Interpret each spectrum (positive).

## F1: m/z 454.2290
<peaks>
85.029|2.8;
97.101|3.5;
120.066|14.7 [C4H10NO3+];
124.112|2.5;
184.133|6.8 [C10H18NO2+];
256.154|4.7 [C13H22NO4+];
274.165|15.6 [C13H24NO5+];
292.175|100.0 [C13H26NO6+]
</peaks>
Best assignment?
Ion formula C19H36NO11+; adduct and structure open. Estimated probability 0.93. RT = 129 s

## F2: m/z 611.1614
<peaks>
85.029|6.3 [C4H5O2+];
299.055|85.3 [C16H11O6+];
311.055|6.7 [C17H11O6+];
325.070|12.8 [C18H13O6+];
329.066|100.0 [C17H13O7+];
339.086|11.7 [C19H15O6+];
353.066|53.3 [C19H13O7+];
365.066|10.1;
377.066|11.2;
383.077|26.2 [C20H15O8+];
395.076|20.3;
413.087|19.5 [C21H17O9+];
431.097|22.7 [C21H19O10+];
449.108|21.5 [C21H21O11+]
</peaks>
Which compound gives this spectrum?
Ion formula C27H31O16+; adduct and structure open. Class: Flavonoids. Estimated probability 1.00. RT = 131 s

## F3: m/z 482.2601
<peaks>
79.055|7.5 [C6H7+];
85.029|42.9 [C4H5O2+];
87.044|11.0 [C4H7O2+];
91.054|9.3 [C7H7+];
93.070|68.9 [C7H9+];
95.086|10.3 [C7H11+];
97.029|42.5 [C5H5O2+];
107.086|100.0 [C8H11+];
115.039|35.9 [C5H7O3+];
127.039|19.6 [C6H7O3+];
133.050|29.2 [C5H9O4+];
135.117|91.6 [C10H15+];
145.050|23.1 [C6H9O4+];
153.128|11.6 [C10H17O+]
</peaks>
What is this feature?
C21H40NO11+; most likely C21H36O11 as [M+NH4]+. No structure assigned. Class: Prenol lipids. Estimated probability 0.99. RT = 133 s

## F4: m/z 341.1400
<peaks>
133.065|12.2 [C9H9O+];
137.060|100.0 [C8H9O2+];
161.060|39.0 [C10H9O2+];
175.076|32.6 [C11H11O2+];
187.076|35.7 [C12H11O2+];
217.086|12.2 [C13H13O3+];
247.075|9.0 [C17H11O2+];
251.107|19.1 [C17H15O2+];
263.107|10.1 [C18H15O2+];
279.102|17.1 [C18H15O3+];
291.101|25.7 [C19H15O3+];
309.112|18.0 [C19H17O4+];
311.128|18.3 [C19H19O4+];
323.128|13.5 [C20H19O4+]
</peaks>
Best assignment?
Ion formula C20H21O5+; adduct and structure open. Estimated probability 1.00. RT = 133 s

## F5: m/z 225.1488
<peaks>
81.070|32.0 [C6H9+];
95.086|24.3 [C7H11+];
105.070|43.3 [C8H9+];
109.065|33.0 [C7H9O+];
119.086|30.2 [C9H11+];
121.101|30.5 [C9H13+];
123.044|33.3 [C7H7O2+];
133.101|100.0 [C10H13+];
137.096|65.8 [C9H13O+];
139.112|27.8 [C9H15O+];
147.117|47.7 [C11H15+];
161.133|28.5 [C12H17+];
189.128|43.4 [C13H17O+];
207.138|49.9 [C13H19O2+]
</peaks>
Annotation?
Ion formula C13H21O3+; adduct and structure open. Estimated probability 1.00. RT = 136 s

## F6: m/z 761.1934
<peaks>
151.039|100.0 [C8H7O3+];
169.050|8.1 [C8H9O4+];
287.055|6.1 [C15H11O6+];
295.081|10.3 [C14H15O7+];
299.055|36.1 [C16H11O6+];
325.070|7.0 [C18H13O6+];
329.066|74.0 [C17H13O7+];
353.066|31.6 [C19H13O7+];
377.065|5.6 [C21H13O7+];
383.077|13.0 [C20H15O8+];
395.076|11.6 [C21H15O8+];
413.088|9.5 [C21H17O9+];
431.097|14.7 [C21H19O10+];
449.108|13.6 [C21H21O11+]
</peaks>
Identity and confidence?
C35H37O19+; most likely C35H36O19 as [M+H]+. No structure assigned. Class: Flavonoids. Estimated probability 1.00. RT = 137 s.
Candidates for C35H36O19 [M+H]+, with the chance of each: COc1cc(C(=O)OCC2OC(OC3C(c4c(O)cc5oc(-c6ccc(O)c(O)c6)cc(=O)c5c4O)OC(CO)C(O)C3O)C(O)C(O)C2O)ccc1O (in silico) (0.16) | COc1cc(C(=O)OCC2OC(Oc3cc4oc(-c5ccc(O)c(O)c5)cc(=O)c4c(O)c3C3OC(CO)C(O)C(O)C3O)C(O)C(O)C2O)ccc1O (in silico) (0.06) | not listed (0.78)

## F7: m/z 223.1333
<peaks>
87.044|23.5 [C4H7O2+];
91.054|5.0 [C7H7+];
93.070|8.1 [C7H9+];
109.065|30.1 [C7H9O+];
119.086|4.9 [C9H11+];
121.065|42.9 [C8H9O+];
121.101|6.5 [C9H13+];
137.096|100.0 [C9H13O+];
149.060|7.5 [C9H9O2+];
149.096|6.7 [C10H13O+];
159.117|5.2 [C12H15+];
163.112|5.9 [C11H15O+];
177.128|6.0 [C12H17O+];
223.133|11.7 [C13H19O3+ precursor]
</peaks>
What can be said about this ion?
Ion formula C13H19O3+; adduct and structure open. Estimated probability 1.00. RT = 137 s

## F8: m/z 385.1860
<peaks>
85.029|4.5 [C4H5O2+];
87.044|18.6 [C4H7O2+];
109.065|16.8 [C7H9O+];
121.065|23.7 [C8H9O+];
121.101|3.6;
137.096|86.4 [C9H13O+];
149.060|7.4 [C9H9O2+];
149.096|5.5 [C10H13O+];
159.117|4.7 [C12H15+];
163.076|3.4;
163.112|7.4 [C11H15O+];
177.128|8.0 [C12H17O+];
205.123|4.9 [C13H17O2+];
223.133|100.0 [C13H19O3+]
</peaks>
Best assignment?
C19H29O8+; most likely C19H28O8 as [M+H]+. No structure assigned. Estimated probability 0.98. RT = 137 s.
Candidates for C19H28O8 [M+H]+, with the chance of each: CC1=CC(=O)CC(C)(C)C1C=CC(=O)COC1OC(CO)C(O)C(O)C1O (in silico) (0.10) | Excoecarioside B, CC1C=CC2(O1)C(COC1OC(CO)C(O)C(O)C1O)=CC(=O)CC2(C)C (0.07) | not listed (0.83)

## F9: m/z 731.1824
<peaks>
121.029|82.8 [C7H5O2+];
139.039|12.1 [C7H7O3+];
265.071|12.2 [C13H13O6+];
299.055|49.4 [C16H11O6+];
325.071|8.1 [C18H13O6+];
329.066|100.0 [C17H13O7+];
353.066|43.0 [C19H13O7+];
365.066|7.1 [C20H13O7+];
377.066|7.5 [C21H13O7+];
383.076|20.5 [C20H15O8+];
395.077|15.6 [C21H15O8+];
413.087|14.3 [C21H17O9+];
431.098|20.3 [C21H19O10+];
449.108|19.4 [C21H21O11+]
</peaks>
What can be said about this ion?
C34H35O18+; most likely C34H34O18 as [M+H]+. No structure assigned. Estimated probability 1.00. RT = 139 s

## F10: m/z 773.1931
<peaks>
135.044|4.1 [C8H7O2+];
145.029|6.0 [C9H5O2+];
163.039|100.0 [C9H7O3+];
299.055|27.6 [C16H11O6+];
307.081|5.6 [C15H15O7+];
325.065|4.0;
329.066|50.4 [C17H13O7+];
353.066|21.0 [C19H13O7+];
377.066|4.6 [C21H13O7+];
383.076|9.1 [C20H15O8+];
395.077|8.1 [C21H15O8+];
413.087|7.3 [C21H17O9+];
431.098|11.2 [C21H19O10+];
449.108|11.5 [C21H21O11+]
</peaks>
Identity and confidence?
C36H37O19+; most likely C36H36O19 as [M+H]+. No structure assigned. Class: Flavonoids. Estimated probability 1.00. RT = 139 s.
Candidates for C36H36O19 [M+H]+, with the chance of each: O=C(C=Cc1ccc(O)c(O)c1)OCC1OC(OC2C(c3c(O)cc4oc(-c5ccc(O)c(O)c5)cc(=O)c4c3O)OC(CO)C(O)C2O)C(O)C(O)C1O (in silico) (0.14) | O=C(C=Cc1ccc(O)c(O)c1)OCC1OC(Oc2cc3oc(-c4ccc(O)c(O)c4)cc(=O)c3c(O)c2C2OC(CO)C(O)C(O)C2O)C(O)C(O)C1O (in silico) (0.06) | not listed (0.80)

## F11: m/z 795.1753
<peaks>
145.029|1.7 [C9H5O2+];
163.040|14.8 [C9H7O3+];
166.147|1.4;
321.037|9.3 [C16H10NaO6+];
347.078|1.3;
351.047|5.5 [C17H12NaO7+];
365.086|2.2;
381.058|4.1 [C18H14NaO8+];
435.069|5.2 [C21H16NaO9+];
453.080|39.5 [C21H18NaO10+];
471.089|17.6 [C21H20NaO11+];
675.129|8.0;
777.170|1.4;
795.175|100.0 [C36H36NaO19+ precursor]
</peaks>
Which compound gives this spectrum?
C36H36NaO19+; most likely C36H36O19 as [M+Na]+. No structure assigned. Estimated probability 1.00. RT = 139 s.
Candidates for C36H36O19 [M+Na]+, with the chance of each: O=C(C=Cc1ccc(O)c(O)c1)OCC1OC(OC2C(c3c(O)cc4oc(-c5ccc(O)c(O)c5)cc(=O)c4c3O)OC(CO)C(O)C2O)C(O)C(O)C1O (in silico) (0.18) | O=C(C=Cc1ccc(O)c(O)c1)OCC1OC(Oc2cc3oc(-c4ccc(O)c(O)c4)cc(=O)c3c(O)c2C2OC(CO)C(O)C(O)C2O)C(O)C(O)C1O (in silico) (0.03) | not listed (0.79)

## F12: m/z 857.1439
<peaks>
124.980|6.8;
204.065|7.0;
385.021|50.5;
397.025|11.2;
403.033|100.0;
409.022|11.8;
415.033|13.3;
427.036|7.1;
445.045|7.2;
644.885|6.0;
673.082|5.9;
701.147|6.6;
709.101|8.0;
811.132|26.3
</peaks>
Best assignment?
No confident match or formula. RT = 140 s

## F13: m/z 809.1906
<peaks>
145.029|5.5 [C9H5O2+];
177.054|11.3 [C10H9O3+];
321.037|7.0 [C16H10NaO6+];
349.029|1.5;
351.049|6.2 [C17H12NaO7+];
379.101|5.8 [C16H20NaO9+];
381.058|4.8 [C18H14NaO8+];
435.070|7.1;
453.079|35.7 [C21H18NaO10+];
453.255|1.3;
471.090|15.9 [C21H20NaO11+];
689.148|6.6;
791.175|4.4;
809.190|100.0 [C37H38NaO19+ precursor]
</peaks>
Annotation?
[M+Na]+ of C37H38O19: COc1cc(C=CC(=O)OCC2OC(OC3C(c4c(O)cc5oc(-c6ccc(O)c(O)c6)cc(=O)c5c4O)OC(CO)C(O)C3O)C(O)C(O)C2O)ccc1O, or an isomer much like it. Estimated probability 0.97. RT = 146 s.
Candidates for C37H38O19 [M+Na]+, with the chance of each: COc1cc(C=CC(=O)OCC2OC(OC3C(c4c(O)cc5oc(-c6ccc(O)c(O)c6)cc(=O)c5c4O)OC(CO)C(O)C3O)C(O)C(O)C2O)ccc1O (0.24) | not listed (0.76)

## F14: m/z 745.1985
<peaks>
151.039|100.0 [C8H7O3+];
169.050|8.1 [C8H9O4+];
283.060|39.5 [C16H11O5+];
295.086|7.4;
309.075|7.8 [C18H13O5+];
313.070|75.2 [C17H13O6+];
337.071|32.9 [C19H13O6+];
349.071|6.0 [C20H13O6+];
361.071|5.3 [C21H13O6+];
367.082|14.6 [C20H15O7+];
379.082|11.7 [C21H15O7+];
397.092|11.2 [C21H17O8+];
415.102|16.6 [C21H19O9+];
433.113|14.7 [C21H21O10+]
</peaks>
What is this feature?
C35H37O18+; most likely C35H36O18 as [M+H]+. No structure assigned. Class: Flavonoids. Estimated probability 0.99. RT = 149 s.
Candidates for C35H36O18 [M+H]+, with the chance of each: COc1cc(C(=O)OCC2OC(OC3C(c4c(O)cc5oc(-c6ccc(O)cc6)cc(=O)c5c4O)OC(CO)C(O)C3O)C(O)C(O)C2O)ccc1O (in silico) (0.10) | not listed (0.90)

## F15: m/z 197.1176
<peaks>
91.054|2.0 [C7H7+];
93.070|11.1 [C7H9+];
95.049|2.0 [C6H7O+];
105.070|9.7 [C8H9+];
107.086|37.5 [C8H11+];
119.085|3.3 [C9H11+];
121.065|2.9 [C8H9O+];
133.101|33.2 [C10H13+];
135.117|52.4 [C10H15+];
137.097|2.1 [C9H13O+];
151.111|2.2 [C10H15O+];
161.096|27.1 [C11H13O+];
179.107|100.0 [C11H15O2+];
197.118|85.3 [C11H17O3+ precursor]
</peaks>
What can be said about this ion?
Putatively Loliolide (C11H16O3, [M+H]+): CC1(C)CC(O)CC2(C)OC(=O)C=C12. RT = 150 s

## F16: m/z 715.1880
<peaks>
121.029|84.5 [C7H5O2+];
139.039|11.7 [C7H7O3+];
265.071|11.1 [C13H13O6+];
283.059|48.7 [C16H11O5+];
309.075|9.0 [C18H13O5+];
313.070|100.0 [C17H13O6+];
337.071|40.4 [C19H13O6+];
349.071|7.7 [C20H13O6+];
361.071|7.4 [C21H13O6+];
367.082|20.5 [C20H15O7+];
379.082|15.1 [C21H15O7+];
397.092|13.6 [C21H17O8+];
415.103|20.6 [C21H19O9+];
433.113|19.7 [C21H21O10+]
</peaks>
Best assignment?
C34H35O17+; most likely C34H34O17 as [M+H]+. No structure assigned. Estimated probability 0.99. RT = 151 s.
Candidates for C34H34O17 [M+H]+, with the chance of each: O=C(OCC1OC(OC2C(c3c(O)cc4oc(-c5ccc(O)cc5)cc(=O)c4c3O)OC(CO)C(O)C2O)C(O)C(O)C1O)c1ccc(O)cc1 (in silico) (0.15) | O=C(OCC1OC(Oc2cc3oc(-c4ccc(O)cc4)cc(=O)c3c(O)c2C2OC(CO)C(O)C(O)C2O)C(O)C(O)C1O)c1ccc(O)cc1 (in silico) (0.06) | not listed (0.79)

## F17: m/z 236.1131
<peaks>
87.008|61.7 [C3H3O3+];
87.080|7.4 [C5H11O+];
105.018|23.4 [C3H5O4+];
115.076|3.7;
117.054|3.1;
159.065|100.0 [C7H11O4+];
173.081|63.3 [C8H13O4+];
201.076|2.2
</peaks>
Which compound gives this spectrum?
C9H18NO6+; most likely C9H14O6 as [M+NH4]+. No structure assigned. Estimated probability 0.99. RT = 151 s

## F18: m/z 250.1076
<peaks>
84.081|19.0 [C5H10N+];
121.029|100.0 [C7H5O2+];
130.086|60.6 [C6H12NO2+];
250.108|3.4 [C13H16NO4+ precursor]
</peaks>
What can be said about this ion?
C13H16NO4+; most likely C13H15NO4 as [M+H]+. No structure assigned. Estimated probability 0.98. RT = 152 s.
Candidates for C13H15NO4 [M+H]+, with the chance of each: 1-(4-hydroxybenzoyl)piperidine-2-carboxylic acid, O=C(O)C1CCCCN1C(=O)c1ccc(O)cc1 (0.12) | 1-(4-hydroxybenzoyl)-2-methylpyrrolidine-2-carboxylic acid, CC1(C(=O)O)CCCN1C(=O)c1ccc(O)cc1 (0.05) | not listed (0.83)

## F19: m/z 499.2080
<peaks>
84.081|24.8 [C5H10N+];
121.028|100.0 [C7H5O2+];
130.086|80.9 [C6H12NO2+];
250.107|35.1 [C13H16NO4+]
</peaks>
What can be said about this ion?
Ion formula C26H31N2O8+; adduct and structure open. Estimated probability 0.96. RT = 153 s.
Candidates for C13H15NO4 [2M+H]+, with the chance of each: 1-(4-hydroxybenzoyl)piperidine-2-carboxylic acid, O=C(O)C1CCCCN1C(=O)c1ccc(O)cc1 (0.23) | 1-[(4-hydroxybenzoyl)amino]cyclopentane-1-carboxylic acid, O=C(NC1(C(=O)O)CCCC1)c1ccc(O)cc1 (0.08) | 1-(4-hydroxybenzoyl)-2-methylpyrrolidine-2-carboxylic acid, CC1(C(=O)O)CCCN1C(=O)c1ccc(O)cc1 (0.03) | not listed (0.66)

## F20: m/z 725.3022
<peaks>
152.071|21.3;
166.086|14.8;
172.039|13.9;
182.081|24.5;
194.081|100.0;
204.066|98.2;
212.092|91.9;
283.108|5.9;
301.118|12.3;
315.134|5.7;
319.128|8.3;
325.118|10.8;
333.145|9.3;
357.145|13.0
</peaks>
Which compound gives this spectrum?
No confident match or formula. RT = 154 s

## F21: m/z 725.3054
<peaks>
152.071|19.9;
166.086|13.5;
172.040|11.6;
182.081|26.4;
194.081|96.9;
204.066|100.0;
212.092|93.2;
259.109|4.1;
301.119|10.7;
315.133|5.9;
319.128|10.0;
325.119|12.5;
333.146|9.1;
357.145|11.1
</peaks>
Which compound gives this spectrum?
Unknown. RT = 154 s

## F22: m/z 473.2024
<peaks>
109.029|3.8;
121.101|3.6;
123.044|12.3 [C7H7O2+];
127.039|4.7 [C6H7O3+];
133.101|6.9 [C10H13+];
137.060|3.6;
137.096|5.9 [C9H13O+];
139.112|5.7 [C9H15O+];
147.117|7.3 [C11H15+];
161.133|5.8 [C12H17+];
171.117|4.8 [C13H15+];
189.128|11.0 [C13H17O+];
207.138|100.0 [C13H19O2+];
225.149|13.9 [C13H21O3+]
</peaks>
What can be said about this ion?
Ion formula C22H33O11+; adduct and structure open. Estimated probability 0.99. RT = 155 s

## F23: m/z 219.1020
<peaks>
129.070|12.7 [C10H9+];
131.086|19.4 [C10H11+];
141.070|17.5 [C11H9+];
157.065|11.8 [C11H9O+];
159.080|20.9 [C11H11O+];
169.064|10.1 [C12H9O+];
172.953|5.9;
174.068|34.4 [C11H10O2+•];
175.076|10.1 [C11H11O2+];
186.068|10.4 [C12H10O2+•];
189.091|100.0 [C12H13O2+];
191.107|7.5 [C12H15O2+];
201.091|36.1 [C13H13O2+];
219.102|98.4 [C13H15O3+ precursor]
</peaks>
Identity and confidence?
Ion formula C13H15O3+; adduct and structure open. Estimated probability 1.00. RT = 156 s

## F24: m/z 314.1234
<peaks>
107.049|100.0 [C7H7O+];
133.065|99.2 [C9H9O+];
147.081|6.5 [C10H11O+];
175.076|46.2 [C11H11O2+];
193.086|23.7 [C11H13O3+]
</peaks>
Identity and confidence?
C14H20NO7+; most likely C14H16O7 as [M+NH4]+. No structure assigned. Estimated probability 0.94. RT = 156 s.
Candidates for C14H16O7 [M+NH4]+, with the chance of each: O=C(O)CC(=O)OC(CCc1ccc(O)cc1)CC(=O)O (in silico) (0.21) | not listed (0.79)

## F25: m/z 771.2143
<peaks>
117.034|3.7;
145.029|26.2 [C9H5O2+];
177.055|100.0 [C10H9O3+];
271.060|3.0;
283.060|21.1 [C16H11O5+];
309.075|3.7;
313.070|35.1 [C17H13O6+];
321.097|6.2 [C16H17O7+];
337.071|15.4 [C19H13O6+];
367.082|7.8 [C20H15O7+];
379.082|6.8 [C21H15O7+];
397.092|5.6 [C21H17O8+];
415.103|8.4 [C21H19O9+];
433.113|8.5 [C21H21O10+]
</peaks>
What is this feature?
Ion formula C37H39O18+; adduct and structure open. Estimated probability 1.00. RT = 160 s

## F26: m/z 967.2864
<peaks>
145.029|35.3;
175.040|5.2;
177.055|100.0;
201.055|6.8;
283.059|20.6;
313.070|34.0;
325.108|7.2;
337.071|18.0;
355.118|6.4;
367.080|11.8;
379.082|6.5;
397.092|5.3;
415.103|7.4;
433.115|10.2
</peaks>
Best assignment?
No annotation. RT = 160 s

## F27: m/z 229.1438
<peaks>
81.070|5.3 [C6H9+];
83.086|4.5 [C6H11+];
85.065|2.5;
91.054|4.7 [C7H7+];
93.070|2.4;
95.086|5.4 [C7H11+];
103.039|3.2;
109.101|100.0 [C8H13+];
111.080|3.6;
119.086|8.2 [C9H11+];
137.096|6.6 [C9H13O+];
155.107|10.7 [C9H15O2+];
173.117|26.7 [C9H17O3+];
229.144|42.9 [C12H21O4+ precursor]
</peaks>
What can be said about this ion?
Ion formula C12H21O4+; adduct and structure open. Estimated probability 1.00. RT = 162 s

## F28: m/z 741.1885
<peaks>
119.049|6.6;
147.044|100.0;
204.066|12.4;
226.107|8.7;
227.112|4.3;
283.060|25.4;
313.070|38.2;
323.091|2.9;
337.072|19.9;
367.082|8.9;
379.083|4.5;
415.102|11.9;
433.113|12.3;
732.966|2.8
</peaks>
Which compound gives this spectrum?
Unassigned. RT = 162 s

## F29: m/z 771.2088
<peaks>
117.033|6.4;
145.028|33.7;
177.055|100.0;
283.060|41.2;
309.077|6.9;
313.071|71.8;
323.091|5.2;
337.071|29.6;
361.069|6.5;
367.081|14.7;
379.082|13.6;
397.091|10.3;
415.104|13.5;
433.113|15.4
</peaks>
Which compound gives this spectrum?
No confident match or formula. RT = 165 s

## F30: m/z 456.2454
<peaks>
85.029|100.0 [C4H5O2+];
97.028|81.8 [C5H5O2+];
99.117|10.4 [C7H15+];
109.029|9.6 [C6H5O2+];
115.039|59.2 [C5H7O3+];
127.039|50.1 [C6H7O3+];
133.050|55.5 [C5H9O4+];
133.065|21.6 [C9H9O+];
134.069|19.8;
145.050|57.6 [C6H9O4+];
145.122|13.4 [C8H17O2+];
192.147|15.4;
223.061|9.6 [C11H11O5+];
241.071|12.0 [C11H13O6+]
</peaks>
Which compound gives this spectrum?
C19H38NO11+; most likely C19H34O11 as [M+NH4]+. No structure assigned. Estimated probability 0.98. RT = 171 s

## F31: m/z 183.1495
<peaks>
83.049|2.0;
85.065|10.2 [C5H9O+];
100.076|21.5 [C5H10NO+];
156.139|100.0 [C9H18NO+];
183.149|14.0 [C10H19N2O+ precursor]
</peaks>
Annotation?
C10H19N2O+; most likely C10H18N2O as [M+H]+. No structure assigned. Estimated probability 0.99. RT = 171 s

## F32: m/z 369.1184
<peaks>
81.034|10.1 [C5H5O+];
91.054|7.3 [C7H7+];
109.028|5.3 [C6H5O2+];
119.049|11.3 [C8H7O+];
147.044|15.5 [C9H7O2+];
163.039|2.5;
175.039|50.8 [C10H7O3+];
207.065|100.0 [C11H11O4+];
351.108|13.8 [C17H19O8+]
</peaks>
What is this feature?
Ion formula C17H21O9+; adduct and structure open. Estimated probability 1.00. RT = 173 s

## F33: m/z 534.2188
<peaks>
105.070|17.5 [C8H9+];
121.065|24.8 [C8H9O+];
133.065|22.7 [C9H9O+];
145.101|30.0 [C11H13+];
159.081|8.9 [C11H11O+];
159.117|13.9 [C12H15+];
173.096|94.9 [C12H13O+];
187.112|50.0 [C13H15O+];
197.096|16.7 [C14H13O+];
205.122|21.1 [C13H17O2+];
215.107|100.0 [C14H15O2+];
233.117|67.1 [C14H17O3+];
337.128|11.0 [C17H21O7+];
355.139|8.2 [C17H23O8+]
</peaks>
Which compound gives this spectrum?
C23H36NO13+; most likely C23H32O13 as [M+NH4]+. No structure assigned. Estimated probability 1.00. RT = 173 s

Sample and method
Species: Cucumis melo
Mass spectrometer: Q Exactive
Study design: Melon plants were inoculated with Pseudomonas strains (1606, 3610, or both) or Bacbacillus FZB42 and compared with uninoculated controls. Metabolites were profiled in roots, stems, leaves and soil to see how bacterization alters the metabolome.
Material: stem 1
Treatment: Pseudomonas 1606 and 3610 together
Project: bacterized plants
